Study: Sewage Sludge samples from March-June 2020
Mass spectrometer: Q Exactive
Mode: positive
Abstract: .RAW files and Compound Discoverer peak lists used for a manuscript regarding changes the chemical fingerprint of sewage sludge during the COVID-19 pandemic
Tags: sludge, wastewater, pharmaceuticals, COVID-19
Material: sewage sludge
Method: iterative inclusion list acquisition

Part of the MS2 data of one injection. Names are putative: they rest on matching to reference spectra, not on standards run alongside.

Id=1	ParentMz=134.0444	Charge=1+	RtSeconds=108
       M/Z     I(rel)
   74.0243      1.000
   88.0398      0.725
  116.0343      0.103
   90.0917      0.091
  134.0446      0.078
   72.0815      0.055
The ion is C4H8NO4+. May be an in-source fragment.
Fragment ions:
  74.0243: C2H4NO2+ (C2H4O2 lost)
  88.0398: C3H6NO2+ (CH2O2 lost)
  116.0343: C4H6NO3+ (H2O lost)
  134.0446: precursor

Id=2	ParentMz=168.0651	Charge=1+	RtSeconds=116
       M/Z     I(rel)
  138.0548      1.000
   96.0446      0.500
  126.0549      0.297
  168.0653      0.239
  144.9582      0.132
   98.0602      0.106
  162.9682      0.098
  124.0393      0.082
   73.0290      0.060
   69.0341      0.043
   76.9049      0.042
The ion is C8H10NO3+. May be an in-source fragment.
Fragment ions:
  69.0341: C4H5O+ (C4H5NO2 lost)
  73.0290: C3H5O2+ (C5H5NO lost)
  96.0446: C5H6NO+ (C3H4O2 lost)
  98.0602: C5H8NO+ (C3H2O2 lost)
  124.0393: C6H6NO2+ (C2H4O lost)
  126.0549: C6H8NO2+ (C2H2O lost)
  138.0548: C7H8NO2+ (CH2O lost)
  168.0653: precursor

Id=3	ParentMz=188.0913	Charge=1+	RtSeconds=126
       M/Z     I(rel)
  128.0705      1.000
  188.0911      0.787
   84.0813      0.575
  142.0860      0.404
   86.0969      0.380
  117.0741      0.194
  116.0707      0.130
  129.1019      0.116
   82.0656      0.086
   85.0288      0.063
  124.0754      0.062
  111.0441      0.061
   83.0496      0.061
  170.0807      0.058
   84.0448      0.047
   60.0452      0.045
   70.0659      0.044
The ion is C8H14NO4+.
Fragment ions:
  60.0452: C2H6NO+
  70.0659: C4H8N+
  82.0656: C5H8N+
  83.0496: C5H7O+
  84.0448: C4H6NO+
  84.0813: C5H10N+
  85.0288: C4H5O2+
  86.0969: C5H12N+
  111.0441: C6H7O2+ (C2H7NO2 lost)
  116.0707: C5H10NO2+ (C3H4O2 lost)
  124.0754: C7H10NO+ (CH2O2 + H2O lost)
  128.0705: C6H10NO2+ (C2H4O2 lost)
  142.0860: C7H12NO2+ (CH2O2 lost)
  170.0807: C8H12NO3+ (H2O lost)
  188.0911: precursor

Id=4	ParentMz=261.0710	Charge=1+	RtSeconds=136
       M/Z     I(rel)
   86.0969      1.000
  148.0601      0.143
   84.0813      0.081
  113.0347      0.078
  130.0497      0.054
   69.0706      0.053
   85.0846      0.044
Formula C9H12N2O7 ([M+H]+), rings plus double bonds: 5. No structure assigned.
Fragment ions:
  69.0706: C5H9+
  84.0813: C5H10N+
  113.0347: C4H5N2O2+
  130.0497: C5H8NO3+
  148.0601: C5H10NO4+

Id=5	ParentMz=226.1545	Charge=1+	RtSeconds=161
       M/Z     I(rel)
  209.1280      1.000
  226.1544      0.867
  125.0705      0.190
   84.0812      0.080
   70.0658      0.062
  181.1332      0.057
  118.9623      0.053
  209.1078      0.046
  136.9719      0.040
Ion C11H20N3O2+, likely [M+H]+ of C11H19N3O2; structure open. Likely class: Carboxylic acids and derivatives.
Fragment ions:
  70.0658: C4H8N+
  84.0812: C5H10N+
  125.0705: C6H9N2O+
  181.1332: C10H17N2O+ (CH3NO lost)
  209.1280: C11H17N2O2+ (NH3 lost)
  226.1544: precursor
Possible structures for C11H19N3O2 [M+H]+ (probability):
  NCCCCC1NC(=O)C2CCCN2C1=O 0.40
  none of these 0.60

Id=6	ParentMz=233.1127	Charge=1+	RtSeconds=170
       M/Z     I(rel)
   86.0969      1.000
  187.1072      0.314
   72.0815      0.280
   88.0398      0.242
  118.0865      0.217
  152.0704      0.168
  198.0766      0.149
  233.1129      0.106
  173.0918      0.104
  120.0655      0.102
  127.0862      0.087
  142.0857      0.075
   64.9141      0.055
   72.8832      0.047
Ion C9H17N2O5+, likely [M+H]+ of C9H16N2O5; structure open. Likely class: Carboxylic acids and derivatives.
Fragment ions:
  72.0815: C4H10N+
  86.0969: C5H12N+
  88.0398: C3H6NO2+
  118.0865: C5H12NO2+
  120.0655: C4H10NO3+
  127.0862: C6H11N2O+
  142.0857: C7H12NO2+ (C2H5NO3 lost)
  152.0704: C8H10NO2+ (CH7NO3 lost)
  173.0918: C7H13N2O3+ (C2H4O2 lost)
  187.1072: C8H15N2O3+ (CH2O2 lost)
  198.0766: C9H12NO4+ (H2O + NH3 lost)
  233.1129: precursor
Possible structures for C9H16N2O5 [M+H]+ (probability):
  Aspartyl-Valine, CC(C)C(NC(=O)C(N)CC(=O)O)C(=O)O 0.18
  none of these 0.82

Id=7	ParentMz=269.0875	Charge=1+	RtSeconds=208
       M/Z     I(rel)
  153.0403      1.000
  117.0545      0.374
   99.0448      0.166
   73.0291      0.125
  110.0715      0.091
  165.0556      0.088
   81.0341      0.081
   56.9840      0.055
Ion C10H13N4O5+, likely [M+H]+ of C10H12N4O5; structure open. Likely class: Purine nucleosides.
Fragment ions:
  73.0291: C3H5O2+
  81.0341: C5H5O+
  99.0448: C5H7O2+
  110.0715: C5H8N3+
  117.0545: C5H9O3+
  153.0403: C5H5N4O2+
Possible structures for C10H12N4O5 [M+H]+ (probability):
  O=c1[nH]c(=O)c2ncn(C3CC(O)C(CO)O3)c2[nH]1 0.06
  xanthosine, O=c1nc(O)c2c(ncn2C2CC(O)C(CO)O2)[nH]1 0.04
  none of these 0.90

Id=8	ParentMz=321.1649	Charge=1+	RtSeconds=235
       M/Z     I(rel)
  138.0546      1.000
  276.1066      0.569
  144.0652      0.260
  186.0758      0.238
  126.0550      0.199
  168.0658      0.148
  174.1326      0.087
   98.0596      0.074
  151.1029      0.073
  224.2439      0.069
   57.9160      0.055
The ion is C13H25N2O7+.
Fragment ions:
  98.0596: C5H8NO+
  126.0550: C6H8NO2+
  138.0546: C7H8NO2+
  144.0652: C6H10NO3+
  168.0658: C8H10NO3+
  186.0758: C8H12NO4+

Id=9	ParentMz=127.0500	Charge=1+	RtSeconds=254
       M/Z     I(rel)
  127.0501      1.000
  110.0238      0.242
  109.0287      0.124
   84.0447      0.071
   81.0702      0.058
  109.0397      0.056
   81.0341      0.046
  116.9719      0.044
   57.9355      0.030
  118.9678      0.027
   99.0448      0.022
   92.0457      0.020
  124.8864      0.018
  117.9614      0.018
Ion C5H7N2O2+, likely [M+H]+ of C5H6N2O2; structure open.
Fragment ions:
  84.0447: C4H6NO+ (HNCO lost)
  109.0397: C5H5N2O+ (H2O lost)
  110.0238: C5H4NO2+ (NH3 lost)
  127.0501: precursor
Possible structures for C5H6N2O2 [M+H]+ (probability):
  Thymine, Cc1cnc(O)nc1O 0.39
  6-methyl-1H-pyrimidine-2,4-dione, Cc1cc(=O)[nH]c(=O)[nH]1 0.08
  2-amino-6-methyl-1,3-oxazin-4-one, Cc1cc(=O)nc(N)o1 0.04
  none of these 0.49

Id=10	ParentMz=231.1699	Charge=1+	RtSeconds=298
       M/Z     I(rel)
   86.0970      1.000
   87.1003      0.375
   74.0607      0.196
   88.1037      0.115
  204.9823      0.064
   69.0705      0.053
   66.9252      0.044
Ion C11H23N2O3+, likely [M+H]+ of C11H22N2O3; structure open. Likely class: Carboxylic acids and derivatives.
Fragment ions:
  69.0705: C5H9+
  74.0607: C3H8NO+
  86.0970: C5H12N+
Possible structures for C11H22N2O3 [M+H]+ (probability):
  H-Ile-Val-OH, CCC(C)C(N)C(=O)NC(C(=O)O)C(C)C 0.10
  none of these 0.90

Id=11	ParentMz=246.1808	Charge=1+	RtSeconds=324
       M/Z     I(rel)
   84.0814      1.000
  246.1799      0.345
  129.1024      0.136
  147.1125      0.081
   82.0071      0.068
Ion C11H24N3O3+, likely [M+H]+ of C11H23N3O3; structure open. Likely class: Carboxylic acids and derivatives.
Fragment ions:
  84.0814: C5H10N+
  129.1024: C6H13N2O+
  147.1125: C6H15N2O2+ (C5H9NO lost)
  246.1799: precursor
Possible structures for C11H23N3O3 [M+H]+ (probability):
  Lysylvaline, CC(C)C(NC(=O)C(N)CCCCN)C(=O)O 0.40
  none of these 0.60

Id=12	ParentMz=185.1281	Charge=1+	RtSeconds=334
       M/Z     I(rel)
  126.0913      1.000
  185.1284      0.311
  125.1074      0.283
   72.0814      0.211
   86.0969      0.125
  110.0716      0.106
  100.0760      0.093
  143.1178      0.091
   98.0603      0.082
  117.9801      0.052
The ion is C9H17N2O2+.
Fragment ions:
  72.0814: C4H10N+
  86.0969: C5H12N+ (C4H5NO2 lost)
  98.0603: C5H8NO+ (C4H9NO lost)
  100.0760: C5H10NO+ (C4H7NO lost)
  125.1074: C7H13N2+ (C2H4O2 lost)
  126.0913: C7H12NO+ (C2H5NO lost)
  143.1178: C7H15N2O+ (C2H2O lost)
  185.1284: precursor

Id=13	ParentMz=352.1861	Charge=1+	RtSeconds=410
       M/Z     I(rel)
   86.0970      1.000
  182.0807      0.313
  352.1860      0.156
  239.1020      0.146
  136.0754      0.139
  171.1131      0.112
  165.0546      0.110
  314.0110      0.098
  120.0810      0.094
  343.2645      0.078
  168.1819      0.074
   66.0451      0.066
Ion C17H26N3O5+, likely [M+H]+ of C17H25N3O5; structure open. Likely class: Polypeptides.
Fragment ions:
  86.0970: C5H12N+
  120.0810: C8H10N+
  136.0754: C8H10NO+
  165.0546: C9H9O3+
  171.1131: C8H15N2O2+
  182.0807: C9H12NO3+
  352.1860: precursor
Possible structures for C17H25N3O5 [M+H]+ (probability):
  Ile-Gly-Tyr, CCC(C)C(N)C(=O)NCC(=O)NC(Cc1ccc(O)cc1)C(=O)O 0.47
  Gly-Leu-Tyr, CC(C)CC(NC(=O)CN)C(=O)NC(Cc1ccc(O)cc1)C(=O)O 0.05
  Leu-Gly-Tyr, CC(C)CC(N)C(=O)NCC(=O)NC(Cc1ccc(O)cc1)C(=O)O 0.03
  none of these 0.45

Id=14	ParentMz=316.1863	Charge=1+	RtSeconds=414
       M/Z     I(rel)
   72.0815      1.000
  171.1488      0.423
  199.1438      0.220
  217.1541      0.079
Ion C14H26N3O5+, likely [M+H]+ of C14H25N3O5; structure open.
Fragment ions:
  72.0815: C4H10N+
  171.1488: C9H19N2O+
  199.1438: C10H19N2O2+

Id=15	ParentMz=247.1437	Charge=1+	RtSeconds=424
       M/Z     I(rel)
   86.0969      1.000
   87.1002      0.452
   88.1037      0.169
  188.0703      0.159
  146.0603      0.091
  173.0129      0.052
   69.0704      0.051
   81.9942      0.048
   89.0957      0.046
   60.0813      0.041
The ion is C14H19N2O2+.
Fragment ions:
  60.0813: C3H10N+
  69.0704: C5H9+
  86.0969: C5H12N+
  89.0957: C5H13O+
  146.0603: C9H8NO+
  188.0703: C11H10NO2+ (C3H9N lost)

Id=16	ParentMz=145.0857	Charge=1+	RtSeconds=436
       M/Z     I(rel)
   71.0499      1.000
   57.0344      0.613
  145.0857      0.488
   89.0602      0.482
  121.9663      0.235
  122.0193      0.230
The ion is C7H13O3+.
Fragment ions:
  57.0344: C3H5O+ (C4H8O2 lost)
  71.0499: C4H7O+ (C3H6O2 lost)
  89.0602: C4H9O2+ (C3H4O lost)
  145.0857: precursor
Possible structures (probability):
  1-butyrylglycerol, CCCC(=O)OCC(O)CO as [M+H-H2O]+ 0.30
  [(2R)-oxiran-2-yl]methyl butanoate, CCCC(=O)OCC1CO1 as [M+H]+ 0.05
  none of these 0.65

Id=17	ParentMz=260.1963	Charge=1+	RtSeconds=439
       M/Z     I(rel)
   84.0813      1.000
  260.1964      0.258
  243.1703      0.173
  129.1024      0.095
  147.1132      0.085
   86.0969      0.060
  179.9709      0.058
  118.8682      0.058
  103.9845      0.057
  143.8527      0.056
[M+H]+, C12H25N3O3, CC(C)CC(NC(=O)C(N)CCCCN)C(=O)O, H-Lys-Leu-OH [level 2] Regioisomers cannot be ruled out by MS2. Compound class: Carboxylic acids and derivatives.
Fragment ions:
  84.0813: C5H10N+
  86.0969: C5H12N+
  129.1024: C6H13N2O+
  147.1132: C6H15N2O2+
  243.1703: C12H23N2O3+ (NH3 lost)
  260.1964: precursor

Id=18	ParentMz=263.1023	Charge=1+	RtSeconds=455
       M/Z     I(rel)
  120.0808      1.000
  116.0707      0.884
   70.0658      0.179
Ion formula probably C13H15N2O4+. Likely class: Carboxylic acids and derivatives.
Fragment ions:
  70.0658: C4H8N+
  116.0707: C5H10NO2+
  120.0808: C8H10N+
Possible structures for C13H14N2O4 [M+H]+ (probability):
  O=C(O)CC1NC(=O)C(Cc2ccccc2)NC1=O 0.07
  6-amino-3-benzyl-1,4-oxazocane-2,5,8-trione, NC1CC(=O)OC(=O)C(Cc2ccccc2)NC1=O 0.04
  none of these 0.89

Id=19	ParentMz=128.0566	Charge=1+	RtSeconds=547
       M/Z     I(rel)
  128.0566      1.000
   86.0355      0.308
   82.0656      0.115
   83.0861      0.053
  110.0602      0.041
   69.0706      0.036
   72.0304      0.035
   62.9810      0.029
Ion C3H6N5O+, likely [M+H]+ of C3H5N5O; structure open. Likely class: Triazines.
Possible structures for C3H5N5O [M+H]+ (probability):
  Ammeline, Nc1nc(N)nc(O)n1 0.42
  none of these 0.58

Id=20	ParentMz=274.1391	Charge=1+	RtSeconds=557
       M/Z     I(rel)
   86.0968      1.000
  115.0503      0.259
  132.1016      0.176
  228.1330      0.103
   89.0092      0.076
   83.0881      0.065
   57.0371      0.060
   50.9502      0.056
Ion C11H20N3O5+, likely [M+H]+ of C11H19N3O5; structure open. Likely class: Carboxylic acids and derivatives.
Fragment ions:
  86.0968: C5H12N+
  115.0503: C4H7N2O2+
  132.1016: C6H14NO2+

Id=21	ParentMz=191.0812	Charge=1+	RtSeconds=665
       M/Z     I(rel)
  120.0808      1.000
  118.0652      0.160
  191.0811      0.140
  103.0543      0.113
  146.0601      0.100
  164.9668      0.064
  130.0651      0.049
Ion C10H11N2O2+, likely [M+H]+ of C10H10N2O2; structure open.
Fragment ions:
  103.0543: C8H7+ (C2H4N2O2 lost)
  118.0652: C8H8N+ (C2H3NO2 lost)
  120.0808: C8H10N+ (C2HNO2 lost)
  130.0651: C9H8N+ (CH3NO2 lost)
  146.0601: C9H8NO+ (CH3NO lost)
  191.0811: precursor
Possible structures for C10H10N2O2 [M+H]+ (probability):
  5-benzylhydantoin, O=C1NC(=O)C(Cc2ccccc2)N1 0.36
  none of these 0.64

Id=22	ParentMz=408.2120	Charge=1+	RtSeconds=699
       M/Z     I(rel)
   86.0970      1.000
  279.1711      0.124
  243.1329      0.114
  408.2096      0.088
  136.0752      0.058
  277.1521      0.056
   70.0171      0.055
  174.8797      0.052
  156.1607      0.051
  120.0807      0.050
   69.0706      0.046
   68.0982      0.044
Ion C20H30N3O6+, likely [M+H]+ of C20H29N3O6; structure open. Likely class: Carboxylic acids and derivatives.
Fragment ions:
  69.0706: C5H9+
  86.0970: C5H12N+
  120.0807: C8H10N+
  136.0752: C8H10NO+
  279.1711: C15H23N2O3+
  408.2096: precursor
Possible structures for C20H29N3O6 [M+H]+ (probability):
  CC(C)CC(NC(=O)CCC(N)C(=O)O)C(=O)NC(Cc1ccccc1)C(=O)O (in silico) 0.20
  CCC(C)C(NC(=O)CCC(N)C(=O)O)C(=O)NC(Cc1ccccc1)C(=O)O 0.12
  none of these 0.68
